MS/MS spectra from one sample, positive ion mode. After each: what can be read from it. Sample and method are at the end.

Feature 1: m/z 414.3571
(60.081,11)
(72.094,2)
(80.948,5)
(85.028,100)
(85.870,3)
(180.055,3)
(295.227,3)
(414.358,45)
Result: The ion is C24H48NO4+. Class: Fatty Acyls. Estimated probability 0.99. Retention time: 7.1 min.
Fragment ions: 60.081 C3H10N+; 85.028 C4H5O2+; 414.358 precursor

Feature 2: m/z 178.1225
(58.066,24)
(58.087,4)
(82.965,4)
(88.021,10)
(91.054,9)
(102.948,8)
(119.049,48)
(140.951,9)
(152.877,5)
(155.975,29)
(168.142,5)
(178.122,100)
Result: The ion is C11H16NO+. Estimated probability 1.00. Retention time: 6.9 min.
Fragment ions: 58.066 C3H8N+; 91.054 C7H7+ loss of C4H9NO; 119.049 C8H7O+ loss of C3H9N; 178.122 precursor
Possible structures for C11H16NO [M]+ (probability): trimethyl(phenacyl)azanium, C[N+](C)(C)CC(=O)c1ccccc1 0.23; (3-formylphenyl)methyl-trimethylazanium, C[N+](C)(C)Cc1cccc(C=O)c1 0.18; (2-formylphenyl)methyl-trimethylazanium, C[N+](C)(C)Cc1ccccc1C=O 0.17; (4-formylphenyl)methyl-trimethylazanium, C[N+](C)(C)Cc1ccc(C=O)cc1 0.04; none of these 0.38

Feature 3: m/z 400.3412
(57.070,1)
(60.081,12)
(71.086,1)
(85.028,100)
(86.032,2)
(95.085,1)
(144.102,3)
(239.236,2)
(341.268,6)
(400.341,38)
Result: The ion is C23H46NO4+. Class: Fatty Acyls. Estimated probability 1.00. Retention time: 6.7 min.
Fragment ions: 60.081 C3H10N+; 85.028 C4H5O2+; 341.268 C20H37O4+ loss of C3H9N; 400.341 precursor

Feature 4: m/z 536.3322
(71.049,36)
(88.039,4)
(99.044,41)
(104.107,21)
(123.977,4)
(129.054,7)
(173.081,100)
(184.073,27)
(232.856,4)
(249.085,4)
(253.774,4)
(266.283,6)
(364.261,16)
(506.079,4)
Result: The ion is C26H51NO8P+. Class: Glycerophospholipids. Estimated probability 0.98. Retention time: 6.7 min.
Fragment ions: 71.049 C4H7O+; 88.039 C3H6NO2+; 99.044 C5H7O2+; 104.107 C5H14NO+; 129.054 C6H9O3+; 173.081 C8H13O4+; 184.073 C5H15NO4P+; 364.261 C18H39NO4P+

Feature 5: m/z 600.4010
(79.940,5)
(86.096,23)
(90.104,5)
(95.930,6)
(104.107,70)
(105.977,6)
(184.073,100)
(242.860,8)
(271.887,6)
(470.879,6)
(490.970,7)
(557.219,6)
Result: Lipid: LPC 24:4 (C32H58NO7P, [M+H]+). Retention time: 7.0 min.
Fragment ions: 86.096 C5H12N+; 104.107 C5H14NO+; 184.073 C5H15NO4P+

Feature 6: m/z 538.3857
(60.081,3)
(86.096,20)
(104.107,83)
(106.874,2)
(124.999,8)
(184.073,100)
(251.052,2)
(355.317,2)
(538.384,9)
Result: Fragments are those of a lysophosphatidylcholine. Mass fits LPC 19:0, C27H56NO7P, as [M+H]+. Retention time: 7.2 min.
Fragment ions: 86.096 C5H12N+; 104.107 C5H14NO+; 124.999 C2H6O4P+; 184.073 C5H15NO4P+; 538.384 precursor

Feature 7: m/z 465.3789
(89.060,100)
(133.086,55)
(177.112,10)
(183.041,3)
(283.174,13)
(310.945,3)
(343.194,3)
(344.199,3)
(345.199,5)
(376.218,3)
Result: Ion C25H53O7+, likely [M+H]+ of C25H52O7; structure open. Class: Organooxygen compounds. Estimated probability 0.98. Retention time: 7.4 min.
Fragment ions: 283.174 C12H27O7+
Possible structures for C25H52O7 [M+H]+ (probability): CCCCCCCCCCCCCOCCOCCOCCOCCOCCOCCO 0.18; CCCCCCCCCCCC(C)OCCOCCOCCOCCOCCOCCO (in silico) 0.09; none of these 0.73

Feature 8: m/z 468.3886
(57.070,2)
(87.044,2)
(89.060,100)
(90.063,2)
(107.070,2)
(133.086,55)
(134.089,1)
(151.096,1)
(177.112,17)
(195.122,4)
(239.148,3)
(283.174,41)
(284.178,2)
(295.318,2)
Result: Ion C24H54NO7+, likely [M+NH4]+ of C24H50O7; structure open. Class: Organooxygen compounds. Estimated probability 0.90. Retention time: 7.0 min.
Fragment ions: 283.174 C12H27O7+
Possible structures for C24H50O7 [M+NH4]+ (probability): Hexaethylene glycol monododecyl ether, CCCCCCCCCCCCOCCOCCOCCOCCOCCOCCO 0.15; CCCCCCCCCCC(C)OCCOCCOCCOCCOCCOCCO (in silico) 0.05; CCCCCCCC(CCCC)OCCOCCOCCOCCOCCOCCO 0.04; none of these 0.76

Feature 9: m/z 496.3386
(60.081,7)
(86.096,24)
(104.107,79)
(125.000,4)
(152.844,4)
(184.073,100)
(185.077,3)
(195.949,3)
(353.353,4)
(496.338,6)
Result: Fragments are those of a lysophosphatidylcholine. Mass fits LPC 16:0, C24H50NO7P, as [M+H]+. Retention time: 6.6 min.
Fragment ions: 60.081 C3H10N+; 86.096 C5H12N+; 104.107 C5H14NO+; 184.073 C5H15NO4P+; 496.338 precursor

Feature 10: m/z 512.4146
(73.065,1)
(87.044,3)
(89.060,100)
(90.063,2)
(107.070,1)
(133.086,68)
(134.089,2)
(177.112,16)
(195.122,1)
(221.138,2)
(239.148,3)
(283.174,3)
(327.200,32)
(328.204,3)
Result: Ion C26H58NO8+, likely [M+NH4]+ of C26H54O8; structure open. Class: Organooxygen compounds. Estimated probability 0.96. Retention time: 7.0 min.
Fragment ions: 89.060 C4H9O2+; 133.086 C6H13O3+; 177.112 C8H17O4+; 327.200 C14H31O8+
Possible structures for C26H54O8 [M+NH4]+ (probability): Dodecylheptaglycol, CCCCCCCCCCCCOCCOCCOCCOCCOCCOCCOCCO 0.30; CCCCCCCCCCC(C)OCCOCCOCCOCCOCCOCCOCCO (in silico) 0.05; none of these 0.65

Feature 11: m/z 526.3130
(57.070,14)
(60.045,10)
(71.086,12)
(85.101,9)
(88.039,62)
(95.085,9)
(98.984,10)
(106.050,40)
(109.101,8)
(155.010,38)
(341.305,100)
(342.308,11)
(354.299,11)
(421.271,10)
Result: Level 3: C24H48NO9P | [M+H]+ | LPS 18:0 or isomer. Compound class: lysophosphatidylserine. Retention time: 7.1 min.
Fragment ions: 95.085 C7H11+; 98.984 H4O4P+; 106.050 C3H8NO3+; 109.101 C8H13+; 155.010 C3H8O5P+; 341.305 C21H41O3+; 354.299 C21H40NO3+; 421.271 C21H42O6P+

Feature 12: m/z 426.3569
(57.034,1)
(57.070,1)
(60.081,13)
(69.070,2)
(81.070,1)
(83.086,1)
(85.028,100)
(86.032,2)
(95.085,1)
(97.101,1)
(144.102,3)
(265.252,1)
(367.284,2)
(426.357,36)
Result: The ion is C25H48NO4+. Class: Fatty Acyls. Estimated probability 1.00. Retention time: 6.9 min.
Fragment ions: 60.081 C3H10N+; 85.028 C4H5O2+; 426.357 precursor

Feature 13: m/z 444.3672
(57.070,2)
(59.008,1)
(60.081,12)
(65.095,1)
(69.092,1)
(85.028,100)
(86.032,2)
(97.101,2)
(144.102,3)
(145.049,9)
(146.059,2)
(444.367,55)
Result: Level 3: CAR 18:0;O | C25H49NO5 | [M+H]+. Retention time: 6.7 min.
Fragment ions: 60.081 C3H10N+; 85.028 C4H5O2+; 145.049 C6H9O4+; 444.367 precursor

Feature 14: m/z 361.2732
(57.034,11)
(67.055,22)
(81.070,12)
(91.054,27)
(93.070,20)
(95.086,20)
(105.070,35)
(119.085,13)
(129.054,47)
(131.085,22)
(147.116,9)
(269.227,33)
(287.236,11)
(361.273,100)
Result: The ion is C23H37O3+. Estimated probability 1.00. Retention time: 7.3 min.
Fragment ions: 57.034 C3H5O+; 67.055 C5H7+; 81.070 C6H9+; 91.054 C7H7+; 93.070 C7H9+; 95.086 C7H11+; 105.070 C8H9+; 119.085 C9H11+; 129.054 C6H9O3+; 131.085 C10H11+; 147.116 C11H15+; 269.227 C20H29+ loss of C3H8O3; 287.236 C20H31O+ loss of C3H6O2; 361.273 precursor

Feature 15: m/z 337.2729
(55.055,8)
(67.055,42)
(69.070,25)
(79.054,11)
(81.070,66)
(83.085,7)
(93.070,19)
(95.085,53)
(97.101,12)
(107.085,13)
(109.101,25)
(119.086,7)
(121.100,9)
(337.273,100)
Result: The ion is C21H37O3+. Estimated probability 1.00. Retention time: 6.7 min.
Fragment ions: 55.055 C4H7+; 67.055 C5H7+; 69.070 C5H9+; 79.054 C6H7+; 81.070 C6H9+; 83.085 C6H11+; 93.070 C7H9+; 95.085 C7H11+; 97.101 C7H13+; 107.085 C8H11+; 109.101 C8H13+; 119.086 C9H11+; 121.100 C9H13+; 337.273 precursor

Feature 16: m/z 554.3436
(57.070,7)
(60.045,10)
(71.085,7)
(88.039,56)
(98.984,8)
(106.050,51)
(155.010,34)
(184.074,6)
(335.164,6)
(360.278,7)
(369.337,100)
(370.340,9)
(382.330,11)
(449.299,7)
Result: [M+H]+ of LPS 20:0, C26H52NO9P. Estimated probability 0.92. Retention time: 7.4 min.
Fragment ions: 57.070 C4H9+; 60.045 C2H6NO+; 71.085 C5H11+; 88.039 C3H6NO2+; 98.984 H4O4P+; 106.050 C3H8NO3+; 155.010 C3H8O5P+; 184.074 C12H10NO+; 369.337 C23H45O3+; 382.330 C23H44NO3+

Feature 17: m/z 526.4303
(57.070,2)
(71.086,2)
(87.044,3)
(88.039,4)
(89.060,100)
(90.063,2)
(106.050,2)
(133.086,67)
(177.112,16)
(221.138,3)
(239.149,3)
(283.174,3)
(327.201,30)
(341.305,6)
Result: Ion C27H60NO8+, likely [M+NH4]+ of C27H56O8; structure open. Class: Organooxygen compounds. Estimated probability 0.98. Retention time: 7.4 min.
Fragment ions: 327.201 C14H31O8+
Possible structures for C27H56O8 [M+NH4]+ (probability): CCCCCCCCCCCCCOCCOCCOCCOCCOCCOCCOCCO 0.19; CCCCCCCCCCCC(C)OCCOCCOCCOCCOCCOCCOCCO (in silico) 0.10; none of these 0.71

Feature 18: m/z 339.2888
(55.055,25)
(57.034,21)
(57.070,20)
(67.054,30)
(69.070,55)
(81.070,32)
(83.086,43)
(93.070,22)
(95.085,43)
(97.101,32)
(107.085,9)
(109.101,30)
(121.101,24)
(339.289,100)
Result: Ion C21H39O3+, likely [M+H-H2O]+ of C21H40O4; structure open. Class: Glycerolipids. Estimated probability 0.97. Retention time: 7.3 min.
Fragment ions: 55.055 C4H7+; 57.034 C3H5O+; 57.070 C4H9+; 67.054 C5H7+; 69.070 C5H9+; 81.070 C6H9+; 83.086 C6H11+; 93.070 C7H9+; 95.085 C7H11+; 97.101 C7H13+; 107.085 C8H11+; 109.101 C8H13+; 121.101 C9H13+; 339.289 precursor

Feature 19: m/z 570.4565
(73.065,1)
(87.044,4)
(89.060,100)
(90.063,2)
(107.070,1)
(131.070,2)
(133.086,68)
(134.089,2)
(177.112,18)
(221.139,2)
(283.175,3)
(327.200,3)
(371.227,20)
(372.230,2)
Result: Ion C29H64NO9+, likely [M+NH4]+ of C29H60O9; structure open. Class: Organooxygen compounds. Estimated probability 0.96. Retention time: 7.3 min.
Fragment ions: 87.044 C4H7O2+; 89.060 C4H9O2+; 133.086 C6H13O3+; 177.112 C8H17O4+; 371.227 C16H35O9+
Possible structures for C29H60O9 [M+NH4]+ (probability): CCCCCCCCCCCC(C)OCCOCCOCCOCCOCCOCCOCCOCCO 0.26; CCCCCCCCCCCCCOCCOCCOCCOCCOCCOCCOCCOCCO 0.14; CCCCCCCCCCC(CC)OCCOCCOCCOCCOCCOCCOCCOCCO (in silico) 0.04; CCCCCCC(CCCCCC)OCCOCCOCCOCCOCCOCCOCCOCCO (in silico) 0.03; none of these 0.53

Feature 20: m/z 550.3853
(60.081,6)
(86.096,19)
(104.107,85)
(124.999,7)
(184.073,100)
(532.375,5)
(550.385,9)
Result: Fragments are those of a lysophosphatidylcholine. Mass fits LPC 20:1, C28H56NO7P, as [M+H]+. Retention time: 7.0 min.
Fragment ions: 60.081 C3H10N+; 86.096 C5H12N+; 104.107 C5H14NO+; 124.999 C2H6O4P+; 184.073 C5H15NO4P+; 532.375 C28H55NO6P+ loss of H2O; 550.385 precursor

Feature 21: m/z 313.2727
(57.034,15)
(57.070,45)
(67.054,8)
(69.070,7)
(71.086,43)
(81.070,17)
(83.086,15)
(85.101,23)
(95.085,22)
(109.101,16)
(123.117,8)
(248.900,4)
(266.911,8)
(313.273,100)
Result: The ion is C19H37O3+. Class: Glycerolipids. Possibly formed in the source. Estimated probability 1.00. Retention time: 7.1 min.
Fragment ions: 57.034 C3H5O+; 57.070 C4H9+; 67.054 C5H7+; 69.070 C5H9+; 71.086 C5H11+; 81.070 C6H9+; 83.086 C6H11+; 85.101 C6H13+; 95.085 C7H11+; 109.101 C8H13+; 123.117 C9H15+; 313.273 precursor

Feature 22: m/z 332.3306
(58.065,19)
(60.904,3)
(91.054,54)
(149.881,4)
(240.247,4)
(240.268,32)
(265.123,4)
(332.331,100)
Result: The ion is C23H42N+. Class: Benzene and substituted derivatives. Estimated probability 1.00. Retention time: 7.1 min.
Fragment ions: 58.065 C3H8N+; 91.054 C7H7+; 240.268 C16H34N+ loss of C7H8; 332.331 precursor

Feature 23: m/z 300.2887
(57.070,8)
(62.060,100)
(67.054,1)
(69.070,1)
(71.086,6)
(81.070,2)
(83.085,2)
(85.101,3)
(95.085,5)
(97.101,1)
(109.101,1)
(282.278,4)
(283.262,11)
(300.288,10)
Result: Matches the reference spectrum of Palmitoylethanolamide. Formula C18H37NO2, ion [M+H]+, structure CCCCCCCCCCCCCCCC(=O)NCCO. Shorthand NAE 16:0. Chain isomers are possible. Belongs to Organic acids and derivatives / Carboximidic acids and derivatives. Retention time: 7.2 min.
Fragment ions: 57.070 C4H9+; 62.060 C2H8NO+; 67.054 C5H7+; 69.070 C5H9+; 71.086 C5H11+; 81.070 C6H9+; 83.085 C6H11+; 85.101 C6H13+; 95.085 C7H11+; 97.101 C7H13+; 109.101 C8H13+; 282.278 C18H36NO+ loss of H2O; 283.262 C18H35O2+ loss of NH3; 300.288 precursor

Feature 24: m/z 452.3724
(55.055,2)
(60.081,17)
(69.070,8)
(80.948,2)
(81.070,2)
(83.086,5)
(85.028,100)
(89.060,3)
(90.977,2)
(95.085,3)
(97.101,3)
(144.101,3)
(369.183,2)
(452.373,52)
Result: The ion is C27H50NO4+. Class: Fatty Acyls. Estimated probability 1.00. Retention time: 7.1 min.
Fragment ions: 60.081 C3H10N+; 69.070 C5H9+; 83.086 C6H11+; 85.028 C4H5O2+; 452.373 precursor

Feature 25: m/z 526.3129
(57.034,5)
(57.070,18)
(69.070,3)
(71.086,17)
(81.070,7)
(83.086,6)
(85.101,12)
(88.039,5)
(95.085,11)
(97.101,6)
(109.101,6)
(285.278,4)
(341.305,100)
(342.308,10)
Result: The ion is C24H49NO9P+. Class: Glycerophospholipids. Estimated probability 1.00. Retention time: 6.6 min.
Fragment ions: 57.034 C3H5O+; 57.070 C4H9+; 71.086 C5H11+; 81.070 C6H9+; 83.086 C6H11+; 85.101 C6H13+; 88.039 C3H6NO2+; 95.085 C7H11+; 97.101 C7H13+; 109.101 C8H13+; 341.305 C21H41O3+

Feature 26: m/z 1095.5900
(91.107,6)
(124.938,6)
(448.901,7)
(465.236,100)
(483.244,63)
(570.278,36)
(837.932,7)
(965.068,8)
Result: No confident match or formula. Retention time: 6.8 min.

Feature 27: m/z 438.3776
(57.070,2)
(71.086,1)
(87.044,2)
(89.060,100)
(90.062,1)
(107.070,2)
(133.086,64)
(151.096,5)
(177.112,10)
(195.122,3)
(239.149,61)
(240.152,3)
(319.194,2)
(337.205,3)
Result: Ion C23H52NO6+, likely [M+NH4]+ of C23H48O6; structure open. Class: Organooxygen compounds. Estimated probability 0.97. Retention time: 7.4 min.
Fragment ions: 151.096 C6H15O4+; 239.149 C10H23O6+
Possible structures for C23H48O6 [M+NH4]+ (probability): 2-[2-[2-[2-(2-tridecoxyethoxy)ethoxy]ethoxy]ethoxy]ethanol, CCCCCCCCCCCCCOCCOCCOCCOCCOCCO 0.14; CCCCCCCCCCCC(C)OCCOCCOCCOCCOCCO (in silico) 0.09; CCCCCCCC(CCCCC)OCCOCCOCCOCCOCCO 0.03; none of these 0.74

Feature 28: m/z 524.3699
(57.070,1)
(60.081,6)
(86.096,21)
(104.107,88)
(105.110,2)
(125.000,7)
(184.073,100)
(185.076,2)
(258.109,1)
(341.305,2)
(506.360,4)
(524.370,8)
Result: Lipid: LPC 18:0 (C26H54NO7P, [M+H]+). Retention time: 6.9 min.
Fragment ions: 60.081 C3H10N+; 86.096 C5H12N+; 104.107 C5H14NO+; 125.000 C2H6O4P+; 184.073 C5H15NO4P+; 506.360 C26H53NO6P+ loss of H2O; 524.370 precursor

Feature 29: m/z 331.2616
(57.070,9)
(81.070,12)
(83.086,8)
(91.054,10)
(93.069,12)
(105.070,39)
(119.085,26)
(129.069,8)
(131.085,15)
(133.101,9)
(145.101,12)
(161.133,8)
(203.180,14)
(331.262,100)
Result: The ion is C22H35O2+. Estimated probability 1.00. Retention time: 6.8 min.
Fragment ions: 57.070 C4H9+; 81.070 C6H9+; 83.086 C6H11+; 91.054 C7H7+; 93.069 C7H9+; 105.070 C8H9+; 119.085 C9H11+; 129.069 C10H9+; 131.085 C10H11+; 133.101 C10H13+; 145.101 C11H13+; 161.133 C12H17+; 203.180 C15H23+; 331.262 precursor

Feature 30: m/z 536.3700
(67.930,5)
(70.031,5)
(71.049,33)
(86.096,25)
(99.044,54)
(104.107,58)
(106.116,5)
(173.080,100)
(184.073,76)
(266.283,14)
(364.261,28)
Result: Fragments are those of a lysophosphatidylcholine. Mass fits LPC 19:1, C27H54NO7P, as [M+H]+. Retention time: 6.7 min.
Fragment ions: 71.049 C4H7O+; 86.096 C5H12N+; 99.044 C5H7O2+; 104.107 C5H14NO+; 173.080 C8H13O4+; 184.073 C5H15NO4P+; 266.283 C18H36N+; 364.261 C18H39NO4P+

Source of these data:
Species: Mus musculus
MS platform: Q Exactive
Preparation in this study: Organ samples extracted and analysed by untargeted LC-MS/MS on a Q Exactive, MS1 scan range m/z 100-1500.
Run details: sex: female; material: lung
Data set: ABX 3D Mouse Plates 22-28
Tags: 3DMouse
